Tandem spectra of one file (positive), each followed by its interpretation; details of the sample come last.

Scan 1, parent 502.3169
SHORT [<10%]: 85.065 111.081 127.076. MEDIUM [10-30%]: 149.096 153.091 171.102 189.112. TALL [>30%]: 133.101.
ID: [M+NH4]+ of C29H40O6; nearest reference CCCc1ccc(C2OC(C(O)CO)C3OC(c4ccc(CCC)cc4)OC(CCC)C3O2)cc1, or a close isomer. (Benzenoids > Benzene and substituted derivatives). It comes off at 6.1 min.
Peaks: 85.065 C5H9O+; 133.101 C10H13+; 149.096 C10H13O+; 153.091 C9H13O2+; 171.102 C9H15O3+; 189.112 C9H17O4+

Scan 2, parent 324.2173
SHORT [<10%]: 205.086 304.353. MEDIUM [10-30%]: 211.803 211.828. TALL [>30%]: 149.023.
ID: The ion is C18H30NO4+. Class: Benzene and substituted derivatives. (p = 1.00). It comes off at 6.6 min.
Peaks: 149.023 C8H5O3+ (C10H25NO lost)

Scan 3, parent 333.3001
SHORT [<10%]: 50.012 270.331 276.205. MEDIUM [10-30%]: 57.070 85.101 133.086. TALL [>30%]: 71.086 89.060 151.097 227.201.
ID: Ion C19H41O4+, likely [M+H]+ of C19H40O4; structure open. Class: Organooxygen compounds. (p = 0.94). It comes off at 7.2 min.
Peaks: 57.070 C4H9+; 71.086 C5H11+; 85.101 C6H13+; 151.097 C6H15O4+ (C13H26 lost)
Structure candidates for C19H40O4 [M+H]+, most likely first: 2-[2-(2-tridecoxyethoxy)ethoxy]ethanol, CCCCCCCCCCCCCOCCOCCOCCO (48%); 2-[2-[2-(11-methyldodecoxy)ethoxy]ethoxy]ethanol, CC(C)CCCCCCCCCCOCCOCCOCCO (4%); other (48%)

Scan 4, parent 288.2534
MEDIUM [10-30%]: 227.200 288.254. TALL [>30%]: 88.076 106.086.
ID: Lauryl diethanolamide, CCCCCCCCCCCC(=O)N(CCO)CCO or a close isomer (C16H33NO3, [M+H]+). Class: Fatty Acyls. (p = 0.99). It comes off at 4.0 min.
Peaks: 88.076 C4H10NO+; 106.086 C4H12NO2+ (C12H22O lost); 227.200 C14H27O2+ (C2H7NO lost); 288.254 C16H34NO3+ (precursor)
Structure candidates for C16H33NO3 [M+H]+, most likely first: Lauryl diethanolamide, CCCCCCCCCCCC(=O)N(CCO)CCO (16%); other (84%)

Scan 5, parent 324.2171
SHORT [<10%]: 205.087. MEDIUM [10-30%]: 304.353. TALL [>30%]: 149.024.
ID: The ion is C18H30NO4+. Class: Benzene and substituted derivatives. (p = 0.94). It comes off at 8.4 min.
Peaks: 149.024 C8H5O3+ (C10H25NO lost)

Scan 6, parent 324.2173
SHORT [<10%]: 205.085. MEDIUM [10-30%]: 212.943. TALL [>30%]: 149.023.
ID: The ion is C18H30NO4+. Class: Benzene and substituted derivatives. (p = 0.99). It comes off at 14.2 min.
Peaks: 149.023 C8H5O3+ (C10H25NO lost)

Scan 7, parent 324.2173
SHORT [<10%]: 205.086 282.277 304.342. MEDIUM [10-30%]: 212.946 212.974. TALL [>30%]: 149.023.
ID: The ion is C18H30NO4+. Class: Benzene and substituted derivatives. (p = 0.99). It comes off at 9.6 min.
Peaks: 149.023 C8H5O3+ (C10H25NO lost)

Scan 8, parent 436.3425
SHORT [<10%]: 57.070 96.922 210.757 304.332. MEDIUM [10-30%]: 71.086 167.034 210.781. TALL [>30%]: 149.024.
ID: Ion C26H46NO4+, likely [M+NH4]+ of C26H42O4; structure open. Class: Benzene and substituted derivatives. (p = 0.91). It comes off at 7.8 min.
Peaks: 57.070 C4H9+; 71.086 C5H11+; 149.024 C8H5O3+; 167.034 C8H7O4+
Structure candidates for C26H42O4 [M+NH4]+, most likely first: Dinonyl phthalate, CCCCCCCCCOC(=O)c1ccccc1C(=O)OCCCCCCCCC (11%); Octyl decyl phthalate, CCCCCCCCCCOC(=O)c1ccccc1C(=O)OCCCCCCCC (5%); 1-O-heptyl 2-O-undecyl benzene-1,2-dicarboxylate, CCCCCCCCCCCOC(=O)c1ccccc1C(=O)OCCCCCCC (4%); bis(2-ethylheptyl) benzene-1,2-dicarboxylate, CCCCCC(CC)COC(=O)c1ccccc1C(=O)OCC(CC)CCCCC (3%); other (77%)

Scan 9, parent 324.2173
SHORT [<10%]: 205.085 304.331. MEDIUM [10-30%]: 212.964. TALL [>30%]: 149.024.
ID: The ion is C18H30NO4+. Class: Benzene and substituted derivatives. (p = 0.99). It comes off at 9.4 min.
Peaks: 149.024 C8H5O3+ (C10H25NO lost)

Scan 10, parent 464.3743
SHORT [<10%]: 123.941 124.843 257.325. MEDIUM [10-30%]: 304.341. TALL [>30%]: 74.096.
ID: The ion is C28H50NO4+. Class: Steroids and steroid derivatives. (p = 0.90). It comes off at 9.4 min.
Peaks: 74.096 C4H12N+

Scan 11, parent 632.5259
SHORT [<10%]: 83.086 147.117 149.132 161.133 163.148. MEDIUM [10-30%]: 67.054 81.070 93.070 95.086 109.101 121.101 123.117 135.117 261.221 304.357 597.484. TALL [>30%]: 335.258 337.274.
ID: Level 3: DG 18:2_18:3 | C39H66O5 | [M+NH4]+. It comes off at 7.6 min.
Peaks: 67.054 C5H7+; 81.070 C6H9+; 83.086 C6H11+; 93.070 C7H9+; 95.086 C7H11+; 109.101 C8H13+; 121.101 C9H13+; 123.117 C9H15+; 135.117 C10H15+; 147.117 C11H15+; 149.132 C11H17+; 161.133 C12H17+; 163.148 C12H19+; 261.221 C18H29O+; 335.258 C21H35O3+; 337.274 C21H37O3+

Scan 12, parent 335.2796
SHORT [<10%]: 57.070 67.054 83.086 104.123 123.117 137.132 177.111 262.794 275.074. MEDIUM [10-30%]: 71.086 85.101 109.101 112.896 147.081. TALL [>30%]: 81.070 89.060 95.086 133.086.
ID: Ion C18H39O5+, likely [M+H]+ of C18H38O5; structure open. Class: Organooxygen compounds. (p = 0.95). It comes off at 6.7 min.
Peaks: 57.070 C4H9+; 67.054 C5H7+; 71.086 C5H11+; 81.070 C6H9+; 83.086 C6H11+; 85.101 C6H13+; 95.086 C7H11+; 109.101 C8H13+; 123.117 C9H15+; 137.132 C10H17+ (C8H22O5 lost)
Structure candidates for C18H38O5 [M+H]+, most likely first: 2-[2-[2-(2-decoxyethoxy)ethoxy]ethoxy]ethanol, CCCCCCCCCCOCCOCCOCCOCCO (41%); other (59%)

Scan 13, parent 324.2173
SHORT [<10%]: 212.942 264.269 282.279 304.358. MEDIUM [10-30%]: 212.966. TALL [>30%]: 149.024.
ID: The ion is C18H30NO4+. Class: Benzene and substituted derivatives. (p = 0.98). It comes off at 10.1 min.
Peaks: 149.024 C8H5O3+ (C10H25NO lost)

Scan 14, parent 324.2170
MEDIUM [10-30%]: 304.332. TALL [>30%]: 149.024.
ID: The ion is C18H30NO4+. Class: Benzene and substituted derivatives. (p = 0.92). It comes off at 7.8 min.
Peaks: 149.024 C8H5O3+ (C10H25NO lost)
Structure candidates for C18H26O4 [M+NH4]+, most likely first: Dipentyl phthalate, CCCCCOC(=O)c1ccccc1C(=O)OCCCCC (11%); other (89%)

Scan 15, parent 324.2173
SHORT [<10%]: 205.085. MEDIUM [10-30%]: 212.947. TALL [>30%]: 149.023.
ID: The ion is C18H30NO4+. Class: Benzene and substituted derivatives. (p = 0.99). It comes off at 15.0 min.
Peaks: 149.023 C8H5O3+ (C10H25NO lost)

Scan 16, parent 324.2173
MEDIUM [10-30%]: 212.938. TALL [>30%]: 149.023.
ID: The ion is C18H30NO4+. Class: Benzene and substituted derivatives. (p = 1.00). It comes off at 14.7 min.
Peaks: 149.023 C8H5O3+ (C10H25NO lost)

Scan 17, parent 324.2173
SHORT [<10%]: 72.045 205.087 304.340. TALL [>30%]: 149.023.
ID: The ion is C18H30NO4+. Class: Benzene and substituted derivatives. (p = 1.00). It comes off at 7.3 min.
Peaks: 149.023 C8H5O3+ (C10H25NO lost)
Structure candidates for C18H26O4 [M+NH4]+, most likely first: Dipentyl phthalate, CCCCCOC(=O)c1ccccc1C(=O)OCCCCC (10%); other (90%)

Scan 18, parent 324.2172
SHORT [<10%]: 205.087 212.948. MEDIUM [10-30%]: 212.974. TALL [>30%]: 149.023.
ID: The ion is C18H30NO4+. Class: Benzene and substituted derivatives. (p = 0.99). It comes off at 8.6 min.
Peaks: 149.023 C8H5O3+ (C10H25NO lost)

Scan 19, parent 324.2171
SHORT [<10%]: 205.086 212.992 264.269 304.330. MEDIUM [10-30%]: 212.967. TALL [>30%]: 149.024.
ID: The ion is C18H30NO4+. Class: Benzene and substituted derivatives. (p = 0.98). It comes off at 8.1 min.
Peaks: 149.024 C8H5O3+ (C10H25NO lost)

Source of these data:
Organism: Komagataella phaffii
Mass spectrometer: Q Exactive HF
Preparation in this study: Yeast lipid extract; 2D LC with HILIC (BEH Amide) void volume passed to RP (HSS T3) column; Q Exactive HF, data-dependent MS/MS, positive mode.
Method: 2D HILIC-RP LC-MS/MS, positive mode, Q Exactive HF, data-dependent
Material: yeast cells lipid extract
Title: Komagataella phaffii lipids 2D RP HILIC
Accession: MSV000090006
